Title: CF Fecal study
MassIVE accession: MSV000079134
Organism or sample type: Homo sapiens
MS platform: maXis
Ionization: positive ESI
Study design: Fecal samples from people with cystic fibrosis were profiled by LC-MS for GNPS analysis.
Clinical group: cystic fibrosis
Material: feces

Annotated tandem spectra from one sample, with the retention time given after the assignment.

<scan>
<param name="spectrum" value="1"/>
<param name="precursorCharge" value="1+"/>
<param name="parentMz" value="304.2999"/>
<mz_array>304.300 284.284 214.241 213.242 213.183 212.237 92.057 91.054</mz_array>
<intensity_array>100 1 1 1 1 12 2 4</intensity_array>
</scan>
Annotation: [M]+ of C21H38N: Benzododecinium, CCCCCCCCCCCC[N+](C)(C)Cc1ccccc1, or an isomer much like it. tR 403 s.
Peak assignments: 91.054 C7H7+ | 212.237 C14H30N+ (loss of C7H8) | 304.300 C21H38N+ precursor
Chance of each structure for C21H38N [M]+: Benzododecinium, CCCCCCCCCCCC[N+](C)(C)Cc1ccccc1 (96%) | not listed (4%)

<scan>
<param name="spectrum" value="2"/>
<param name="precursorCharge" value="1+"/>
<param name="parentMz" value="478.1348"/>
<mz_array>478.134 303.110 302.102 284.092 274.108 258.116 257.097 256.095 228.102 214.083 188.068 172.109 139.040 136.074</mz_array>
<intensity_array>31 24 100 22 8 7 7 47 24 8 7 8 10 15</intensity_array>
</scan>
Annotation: Composition C22H24NO11+; not identified further. tR 231 s.
Peak assignments: 139.040 C7H7O3+ | 228.102 C14H14NO2+ | 256.095 C15H14NO3+ | 274.108 C15H16NO4+ | 284.092 C16H14NO4+ (loss of C6H10O7) | 302.102 C16H16NO5+ (loss of C6H8O6) | 303.110 C16H17NO5+• | 478.134 C22H24NO11+ precursor

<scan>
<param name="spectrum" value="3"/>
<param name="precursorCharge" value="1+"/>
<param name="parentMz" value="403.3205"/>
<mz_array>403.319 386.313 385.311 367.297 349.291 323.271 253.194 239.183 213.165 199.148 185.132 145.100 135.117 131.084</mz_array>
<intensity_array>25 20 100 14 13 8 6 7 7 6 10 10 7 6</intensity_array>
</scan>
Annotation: Composition C26H43O3+; not identified further. tR 304 s.
Peak assignments: 131.084 C10H11+ | 135.117 C10H15+ | 145.100 C11H13+ | 185.132 C14H17+ | 199.148 C15H19+ | 213.165 C16H21+ (loss of C10H22O3) | 323.271 C24H35+ (loss of C2H8O3) | 349.291 C26H37+ (loss of 3 H2O) | 367.297 C26H39O+ (loss of 2 H2O) | 385.311 C26H41O2+ (loss of H2O) | 403.319 C26H43O3+ precursor

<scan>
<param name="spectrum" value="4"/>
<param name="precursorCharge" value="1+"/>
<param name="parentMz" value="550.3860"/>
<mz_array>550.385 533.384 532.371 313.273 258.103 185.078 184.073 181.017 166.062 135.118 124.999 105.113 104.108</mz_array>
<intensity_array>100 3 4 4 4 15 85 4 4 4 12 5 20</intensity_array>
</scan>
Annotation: Level 3: LPC 20:1 | C28H56NO7P | [M+H]+. tR 490 s.
Peak assignments: 104.108 C5H14NO+ | 124.999 C2H6O4P+ | 166.062 C5H13NO3P+ | 184.073 C5H15NO4P+ | 313.273 C19H37O3+ | 550.385 C28H57NO7P+ precursor

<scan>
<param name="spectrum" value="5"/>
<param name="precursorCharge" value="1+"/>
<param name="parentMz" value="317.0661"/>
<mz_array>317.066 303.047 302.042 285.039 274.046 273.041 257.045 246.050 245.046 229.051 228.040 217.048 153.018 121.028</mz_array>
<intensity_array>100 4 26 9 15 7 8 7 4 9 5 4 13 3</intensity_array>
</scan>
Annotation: Composition C16H13O7+; not identified further. tR 286 s.
Peak assignments: 121.028 C7H5O2+ (loss of C9H8O5) | 153.018 C7H5O4+ (loss of C9H8O3) | 217.048 C12H9O4+ (loss of C4H4O3) | 228.040 C13H8O4+• | 229.051 C13H9O4+ (loss of C3H4O3) | 246.050 C13H10O5+• | 257.045 C14H9O5+ (loss of C2H4O2) | 273.041 C14H9O6+ (loss of C2H4O) | 274.046 C14H10O6+• | 285.039 C15H9O6+ (loss of CH4O) | 302.042 C15H10O7+• | 317.066 C16H13O7+ precursor

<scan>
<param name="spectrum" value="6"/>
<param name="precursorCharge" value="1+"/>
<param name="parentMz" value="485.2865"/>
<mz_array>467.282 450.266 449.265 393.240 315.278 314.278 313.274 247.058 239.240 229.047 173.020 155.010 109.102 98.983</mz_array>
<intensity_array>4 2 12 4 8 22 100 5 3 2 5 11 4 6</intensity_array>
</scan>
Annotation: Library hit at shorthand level: LPG 16:0 | C22H45O9P | [M+H]+. tR 422 s.
Peak assignments: 109.102 C8H13+ | 155.010 C3H8O5P+ | 173.020 C3H10O6P+ | 313.274 C19H37O3+ (loss of C3H9O6P) | 449.265 C22H42O7P+ (loss of 2 H2O)

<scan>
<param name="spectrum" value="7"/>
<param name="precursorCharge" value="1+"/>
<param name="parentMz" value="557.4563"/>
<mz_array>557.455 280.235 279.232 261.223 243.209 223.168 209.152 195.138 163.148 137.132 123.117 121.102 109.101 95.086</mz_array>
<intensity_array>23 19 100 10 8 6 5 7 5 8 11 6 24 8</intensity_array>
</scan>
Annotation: Composition C36H61O4+; not identified further. tR 532 s.
Peak assignments: 95.086 C7H11+ | 109.101 C8H13+ | 121.102 C9H13+ | 123.117 C9H15+ | 137.132 C10H17+ | 163.148 C12H19+ | 195.138 C12H19O2+ | 209.152 C13H21O2+ | 223.168 C14H23O2+ | 243.209 C18H27+ | 261.223 C18H29O+ | 279.232 C18H31O2+ | 557.455 C36H61O4+ precursor

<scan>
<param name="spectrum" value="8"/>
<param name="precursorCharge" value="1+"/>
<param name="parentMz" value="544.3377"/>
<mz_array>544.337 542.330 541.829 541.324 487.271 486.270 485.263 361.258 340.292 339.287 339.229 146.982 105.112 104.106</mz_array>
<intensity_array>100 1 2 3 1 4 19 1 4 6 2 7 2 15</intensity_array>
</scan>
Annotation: C26H52NNaO7P+; most likely C26H52NO7P as [M+Na]+. No structure assigned. tR 432 s.
Peak assignments: 104.106 C5H14NO+ | 146.982 C2H5NaO4P+ | 485.263 C23H43NaO7P+ (loss of C3H9N)

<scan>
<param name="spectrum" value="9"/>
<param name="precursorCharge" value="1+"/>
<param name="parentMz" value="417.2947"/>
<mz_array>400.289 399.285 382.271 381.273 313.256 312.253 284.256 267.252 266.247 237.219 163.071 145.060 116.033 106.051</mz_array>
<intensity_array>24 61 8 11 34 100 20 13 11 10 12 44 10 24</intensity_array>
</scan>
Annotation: C21H41N2O6+; most likely C21H40N2O6 as [M+H]+. No structure assigned. tR 392 s.
Peak assignments: 106.051 C3H8NO3+ | 145.060 C5H9N2O3+ | 163.071 C5H11N2O4+ | 266.247 C17H32NO+ (loss of C4H9NO5) | 312.253 C18H34NO3+ (loss of C3H7NO3) | 381.273 C21H37N2O4+ (loss of 2 H2O) | 399.285 C21H39N2O5+ (loss of H2O)
Chance of each structure for C21H40N2O6 [M+H]+: CCCCCCCCCCCCCC(O)CC(=O)NCC(=O)NC(CO)C(=O)O (in silico) (20%) | CC(C)CCCCCCCCCCC(O)CC(=O)NCC(=O)NC(CO)C(=O)O (in silico) (4%) | not listed (76%)

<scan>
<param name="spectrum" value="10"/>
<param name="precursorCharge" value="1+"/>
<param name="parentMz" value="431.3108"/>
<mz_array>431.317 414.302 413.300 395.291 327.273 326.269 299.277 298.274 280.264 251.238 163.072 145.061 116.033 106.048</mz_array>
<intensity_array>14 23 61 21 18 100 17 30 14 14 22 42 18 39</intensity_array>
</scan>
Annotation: C22H43N2O6+; most likely C22H42N2O6 as [M+H]+. No structure assigned. tR 418 s.
Peak assignments: 116.033 C4H6NO3+ | 145.061 C5H9N2O3+ | 163.072 C5H11N2O4+ | 251.238 C17H31O+ (loss of C5H12N2O5) | 280.264 C18H34NO+ (loss of C4H9NO5) | 298.274 C18H36NO2+ (loss of C4H7NO4) | 326.269 C19H36NO3+ (loss of C3H7NO3) | 395.291 C22H39N2O4+ (loss of 2 H2O) | 413.300 C22H41N2O5+ (loss of H2O)
Chance of each structure for C22H42N2O6 [M+H]+: N-3-hydroxy-13-methyl-hexadecanoyl glycyl-serine, CC(C)CCCCCCCCCCCC(O)CC(=O)NCC(=O)NC(CO)C(=O)O (46%) | CCCCCCCCCCCCCCC(O)CC(=O)NCC(=O)NC(CO)C(=O)O (in silico) (4%) | not listed (50%)

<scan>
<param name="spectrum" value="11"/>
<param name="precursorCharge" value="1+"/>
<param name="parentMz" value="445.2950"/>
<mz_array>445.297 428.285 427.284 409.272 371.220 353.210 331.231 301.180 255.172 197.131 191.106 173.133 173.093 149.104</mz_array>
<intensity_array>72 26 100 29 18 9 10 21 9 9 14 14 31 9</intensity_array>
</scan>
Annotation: Composition C27H41O5+; not identified further. tR 222 s.
Peak assignments: 173.133 C13H17+ | 191.106 C12H15O2+ | 197.131 C15H17+ | 301.180 C19H25O3+ (loss of C8H16O2) | 371.220 C23H31O4+ (loss of C4H10O) | 409.272 C27H37O3+ (loss of 2 H2O) | 427.284 C27H39O4+ (loss of H2O) | 445.297 C27H41O5+ precursor
Chance of each structure: Ecdysterone, CC(C)(O)CCC(O)C(C)(O)C1CCC2(O)C3=CC(=O)C4CC(O)C(O)CC4(C)C3CCC12C as [M+H-2H2O]+ (30%) | CC1CCC2(OC1)OC1CC3C4=CC(=O)C5(O)CC(O)CCC5(C)C4CCC3(C)C1C2C as [M+H]+ (in silico) (3%) | CC1CCC2(OC1)OC1CC3C4=CC(=O)C5CC(O)C(O)CC5(C)C4CCC3(C)C1C2C as [M+H]+ (in silico) (3%) | not listed (64%)

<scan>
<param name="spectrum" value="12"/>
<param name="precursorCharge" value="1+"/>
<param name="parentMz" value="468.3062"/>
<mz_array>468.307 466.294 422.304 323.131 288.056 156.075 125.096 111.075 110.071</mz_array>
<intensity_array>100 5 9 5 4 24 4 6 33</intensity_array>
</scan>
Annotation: C24H42N3O6+; most likely C24H41N3O6 as [M+H]+. No structure assigned. tR 256 s.
Peak assignments: 110.071 C5H8N3+ | 125.096 C8H13O+ | 422.304 C23H40N3O4+ (loss of CH2O2) | 468.307 C24H42N3O6+ precursor

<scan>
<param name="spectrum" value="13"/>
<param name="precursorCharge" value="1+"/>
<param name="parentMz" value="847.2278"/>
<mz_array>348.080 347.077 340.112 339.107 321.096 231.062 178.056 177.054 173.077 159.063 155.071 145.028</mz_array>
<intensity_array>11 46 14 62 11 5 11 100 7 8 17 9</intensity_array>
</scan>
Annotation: Composition C39H43O21+; not identified further. tR 241 s.
Peak assignments: 145.028 C9H5O2+ | 155.071 C8H11O3+ | 177.054 C10H9O3+ | 321.096 C16H17O7+ | 339.107 C16H19O8+ | 347.077 C17H15O8+

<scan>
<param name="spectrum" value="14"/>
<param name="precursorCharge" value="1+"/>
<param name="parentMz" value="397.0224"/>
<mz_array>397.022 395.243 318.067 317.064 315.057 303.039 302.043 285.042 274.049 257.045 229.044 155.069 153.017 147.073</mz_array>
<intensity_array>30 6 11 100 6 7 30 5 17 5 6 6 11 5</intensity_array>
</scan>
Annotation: C16H13O10S+; most likely C16H12O10S as [M+H]+. No structure assigned. tR 254 s.
Peak assignments: 153.017 C7H5O4+ | 257.045 C14H9O5+ (loss of C2H4O5S) | 302.043 C15H10O7+• | 317.064 C16H13O7+ (loss of SO3) | 397.022 C16H13O10S+ precursor

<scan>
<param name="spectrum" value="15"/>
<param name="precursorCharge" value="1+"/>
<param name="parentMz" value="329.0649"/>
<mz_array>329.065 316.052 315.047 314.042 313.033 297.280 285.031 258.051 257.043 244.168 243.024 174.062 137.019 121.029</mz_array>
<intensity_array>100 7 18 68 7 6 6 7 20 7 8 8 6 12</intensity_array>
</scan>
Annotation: Composition C17H13O7+; not identified further. tR 320 s.
Peak assignments: 121.029 C7H5O2+ | 257.043 C14H9O5+ (loss of C3H4O2) | 258.051 C14H10O5+• | 313.033 C16H9O7+ (loss of CH4) | 314.042 C16H10O7+• | 329.065 C17H13O7+ precursor

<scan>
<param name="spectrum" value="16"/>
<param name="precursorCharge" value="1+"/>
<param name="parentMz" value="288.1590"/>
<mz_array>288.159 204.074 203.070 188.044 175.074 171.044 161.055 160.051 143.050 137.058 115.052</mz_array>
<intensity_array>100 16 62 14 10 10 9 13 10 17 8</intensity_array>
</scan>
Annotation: Composition C17H22NO3+; not identified further. Class: Phenols. tR 296 s.
Peak assignments: 143.050 C10H7O+ (loss of C7H15NO2) | 160.051 C10H8O2+• | 171.044 C11H7O2+ (loss of C6H15NO) | 175.074 C11H11O2+ (loss of C6H11NO) | 203.070 C12H11O3+ (loss of C5H11N) | 288.159 C17H22NO3+ precursor

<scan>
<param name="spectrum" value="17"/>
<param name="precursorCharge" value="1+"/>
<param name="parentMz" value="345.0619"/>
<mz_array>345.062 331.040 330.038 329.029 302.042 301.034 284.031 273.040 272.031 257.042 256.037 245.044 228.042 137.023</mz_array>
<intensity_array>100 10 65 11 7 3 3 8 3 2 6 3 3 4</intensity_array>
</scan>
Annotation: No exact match. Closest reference: Azaleatin, COc1cc(O)cc2oc(-c3ccc(O)c(O)c3)c(O)c(=O)c12 ([M+H]+ 317.0656), shifted by +27.9949 (+CO). That gives C17H12O8 ([M+H]+). The scaffold is a hypothesis. tR 296 s.
Peak assignments: 137.023 C7H5O3+ | 245.044 C13H9O5+ (loss of C4H4O3) | 273.040 C14H9O6+ (loss of C3H4O2) | 301.034 C15H9O7+ (loss of C2H4O) | 302.042 C15H10O7+• | 329.029 C16H9O8+ (loss of CH4) | 330.038 C16H10O8+• | 345.062 C17H13O8+ precursor

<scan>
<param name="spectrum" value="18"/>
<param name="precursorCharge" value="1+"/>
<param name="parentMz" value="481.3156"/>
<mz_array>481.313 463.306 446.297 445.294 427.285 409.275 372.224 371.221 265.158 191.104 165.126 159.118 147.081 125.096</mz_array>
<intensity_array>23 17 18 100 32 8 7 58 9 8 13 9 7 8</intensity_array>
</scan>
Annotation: Tentative: Ecdysterone (C27H44O7, [M+H]+), CC(C)(O)CCC(O)C(C)(O)C1CCC2(O)C3=CC(=O)C4CC(O)C(O)CC4(C)C3CCC12C, or a close isomer. Could also be CC(C)(O)CCC(O)C(C)(O)C1CCC2(O)C3=C(CCC12C)C1(C)CC(O)C(O)CC1C(=O)C3. tR 222 s.
Peak assignments: 125.096 C8H13O+ | 165.126 C11H17O+ | 409.275 C27H37O3+ (loss of H8O4) | 427.285 C27H39O4+ (loss of 3 H2O) | 445.294 C27H41O5+ (loss of 2 H2O) | 463.306 C27H43O6+ (loss of H2O) | 481.313 C27H45O7+ precursor

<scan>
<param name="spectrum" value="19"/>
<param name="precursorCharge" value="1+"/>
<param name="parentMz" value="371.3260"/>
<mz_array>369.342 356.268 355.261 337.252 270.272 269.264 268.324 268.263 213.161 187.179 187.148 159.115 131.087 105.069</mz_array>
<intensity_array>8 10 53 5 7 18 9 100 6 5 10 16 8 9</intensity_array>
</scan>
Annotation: Composition C21H43N2O3+; not identified further. tR 344 s.
Peak assignments: 105.069 C8H9+ | 187.148 C14H19+ (loss of C7H24N2O3) | 187.179 C10H23N2O+ (loss of C11H20O2) | 213.161 C11H21N2O2+ (loss of C10H22O) | 268.263 C17H34NO+ (loss of C4H9NO2)

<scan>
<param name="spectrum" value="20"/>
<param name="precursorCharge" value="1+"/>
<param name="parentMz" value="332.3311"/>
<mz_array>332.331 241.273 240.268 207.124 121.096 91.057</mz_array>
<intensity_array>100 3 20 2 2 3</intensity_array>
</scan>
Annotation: [M]+ of C23H42N: Benzyl-dimethyl-tetradecylammonium, CCCCCCCCCCCCCC[N+](C)(C)Cc1ccccc1, or an isomer much like it. tR 470 s.
Peak assignments: 240.268 C16H34N+ (loss of C7H8) | 332.331 C23H42N+ precursor
Chance of each structure for C23H42N [M]+: Benzyl-dimethyl-tetradecylammonium, CCCCCCCCCCCCCC[N+](C)(C)Cc1ccccc1 (94%) | not listed (6%)

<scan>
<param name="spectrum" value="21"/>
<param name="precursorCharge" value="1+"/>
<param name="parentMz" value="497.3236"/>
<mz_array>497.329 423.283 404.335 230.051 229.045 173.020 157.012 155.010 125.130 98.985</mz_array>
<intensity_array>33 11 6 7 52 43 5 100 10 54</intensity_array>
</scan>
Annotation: Lipid LPG O-18:1 (C24H49O8P, [M+H]+); chains and positions are not fixed. tR 512 s.
Peak assignments: 98.985 H4O4P+ | 155.010 C3H8O5P+ | 173.020 C3H10O6P+ | 229.045 C6H14O7P+ | 423.283 C21H44O6P+ (loss of C3H6O2) | 497.329 C24H50O8P+ precursor

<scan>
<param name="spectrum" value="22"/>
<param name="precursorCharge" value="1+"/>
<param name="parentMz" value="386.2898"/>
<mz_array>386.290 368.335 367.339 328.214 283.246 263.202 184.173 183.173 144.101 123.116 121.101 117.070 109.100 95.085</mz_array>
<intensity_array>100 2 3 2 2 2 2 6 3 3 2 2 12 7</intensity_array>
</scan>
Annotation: Composition C21H40NO5+; not identified further. tR 319 s.
Peak assignments: 95.085 C7H11+ | 109.100 C8H13+ | 117.070 C9H9+ | 121.101 C9H13+ | 123.116 C9H15+ | 144.101 C7H14NO2+ | 183.173 C12H23O+ | 328.214 C17H30NO5+ (loss of C4H10) | 386.290 C21H40NO5+ precursor

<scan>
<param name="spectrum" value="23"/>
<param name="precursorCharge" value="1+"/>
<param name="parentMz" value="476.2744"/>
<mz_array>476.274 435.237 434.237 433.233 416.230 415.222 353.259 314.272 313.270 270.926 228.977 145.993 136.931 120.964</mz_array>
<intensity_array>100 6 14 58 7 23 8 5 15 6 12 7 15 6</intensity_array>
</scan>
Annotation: [M+Na]+ of C21H44NO7P. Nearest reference: LPE 16:0; the fit is partial. tR 408 s.
Peak assignments: 415.222 C19H37NaO6P+ (loss of C2H7NO) | 433.233 C19H39NaO7P+ (loss of C2H5N) | 476.274 C21H44NNaO7P+ precursor

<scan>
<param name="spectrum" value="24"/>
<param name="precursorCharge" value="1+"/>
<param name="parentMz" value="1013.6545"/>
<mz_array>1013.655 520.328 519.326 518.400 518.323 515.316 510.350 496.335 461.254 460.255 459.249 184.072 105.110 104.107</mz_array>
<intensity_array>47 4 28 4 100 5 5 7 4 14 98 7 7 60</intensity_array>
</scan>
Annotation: Composition C48H100N2NaO14P2+; not identified further. tR 414 s.
Peak assignments: 104.107 C5H14NO+ | 1013.655 C48H100N2NaO14P2+ precursor

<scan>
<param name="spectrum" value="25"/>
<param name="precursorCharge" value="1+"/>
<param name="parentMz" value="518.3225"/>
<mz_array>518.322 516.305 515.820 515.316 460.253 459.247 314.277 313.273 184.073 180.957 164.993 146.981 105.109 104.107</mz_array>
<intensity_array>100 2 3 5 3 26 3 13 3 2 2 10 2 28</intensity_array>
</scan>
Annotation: Composition C24H50NNaO7P+; not identified further. tR 413 s.
Peak assignments: 104.107 C5H14NO+ | 146.981 C2H5NaO4P+ | 313.273 C19H37O3+ | 459.247 C21H41NaO7P+ (loss of C3H9N) | 518.322 C24H50NNaO7P+ precursor

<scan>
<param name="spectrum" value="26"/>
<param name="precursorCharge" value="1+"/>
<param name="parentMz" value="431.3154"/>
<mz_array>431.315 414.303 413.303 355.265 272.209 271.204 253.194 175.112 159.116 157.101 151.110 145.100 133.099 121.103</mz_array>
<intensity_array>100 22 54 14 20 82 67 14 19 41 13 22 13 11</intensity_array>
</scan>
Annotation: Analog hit: diosgenin | CC1CCC2(OC1)OC1CC3C4CC=C5CC(O)CCC5(C)C4CCC3(C)C1C2C | [M+H]+ | delta +15.9949 | +O. Ion C27H43O4+, neutral C27H42O4. Treat the relationship as a lead only. tR 303 s.
Peak assignments: 145.100 C11H13+ | 157.101 C12H13+ | 159.116 C12H15+ | 175.112 C12H15O+ | 253.194 C19H25+ (loss of C8H18O4) | 271.204 C19H27O+ (loss of C8H16O3) | 431.315 C27H43O4+ precursor

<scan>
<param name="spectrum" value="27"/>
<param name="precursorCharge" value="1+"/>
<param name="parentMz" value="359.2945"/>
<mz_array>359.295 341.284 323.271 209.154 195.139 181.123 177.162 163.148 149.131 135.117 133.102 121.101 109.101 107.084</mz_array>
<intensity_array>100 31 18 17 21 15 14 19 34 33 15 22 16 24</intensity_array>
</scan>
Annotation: Composition C24H39O2+; not identified further. tR 464 s.
Peak assignments: 109.101 C8H13+ | 121.101 C9H13+ | 133.102 C10H13+ | 135.117 C10H15+ | 149.131 C11H17+ | 163.148 C12H19+ (loss of C12H20O2) | 177.162 C13H21+ (loss of C11H18O2) | 181.123 C11H17O2+ (loss of C13H22) | 195.139 C12H19O2+ (loss of C12H20) | 209.154 C13H21O2+ (loss of C11H18) | 323.271 C24H35+ (loss of 2 H2O) | 341.284 C24H37O+ (loss of H2O) | 359.295 C24H39O2+ precursor

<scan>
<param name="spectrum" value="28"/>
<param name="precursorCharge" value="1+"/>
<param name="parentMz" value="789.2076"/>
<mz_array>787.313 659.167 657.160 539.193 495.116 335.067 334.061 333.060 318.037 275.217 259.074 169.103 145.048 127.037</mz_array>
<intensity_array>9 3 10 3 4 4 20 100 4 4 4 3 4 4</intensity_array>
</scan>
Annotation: C33H41O22+; most likely C33H40O22 as [M+H]+. No structure assigned. Class: Flavonoids. tR 210 s.
Peak assignments: 333.060 C16H13O8+
Chance of each structure for C33H40O22 [M+H]+: COc1c(O)cc2oc(-c3ccc(O)c(O)c3)c(OC3OC(COC4OC(CO)C(O)C(O)C4O)C(O)C(O)C3OC3OCC(O)(CO)C3O)c(=O)c2c1O (11%) | not listed (89%)

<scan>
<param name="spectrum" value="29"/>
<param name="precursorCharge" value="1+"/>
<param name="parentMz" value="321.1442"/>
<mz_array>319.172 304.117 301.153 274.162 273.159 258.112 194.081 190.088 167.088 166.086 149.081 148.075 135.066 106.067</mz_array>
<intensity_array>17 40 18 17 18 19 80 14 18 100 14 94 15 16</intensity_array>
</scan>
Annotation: Composition C16H21N2O5+; not identified further. tR 251 s.
Peak assignments: 135.066 C5H11O4+ (loss of C11H10N2O) | 148.075 C9H10NO+ (loss of C7H11NO4) | 166.086 C9H12NO2+ (loss of C7H9NO3) | 194.081 C10H12NO3+ (loss of C6H9NO2) | 258.112 C15H16NO3+ (loss of CH5NO2) | 304.117 C16H18NO5+ (loss of NH3)

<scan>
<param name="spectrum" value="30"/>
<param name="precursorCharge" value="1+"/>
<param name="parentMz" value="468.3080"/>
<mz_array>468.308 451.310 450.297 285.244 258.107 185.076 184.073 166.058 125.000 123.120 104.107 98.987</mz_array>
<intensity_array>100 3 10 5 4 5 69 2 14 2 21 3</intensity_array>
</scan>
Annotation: lysophosphatidylcholine; LPC 14:0; C22H46NO7P; [M+H]+. tR 349 s.
Peak assignments: 104.107 C5H14NO+ | 125.000 C2H6O4P+ | 184.073 C5H15NO4P+ | 285.244 C17H33O3+ (loss of C5H14NO4P) | 450.297 C22H45NO6P+ (loss of H2O) | 468.308 C22H47NO7P+ precursor
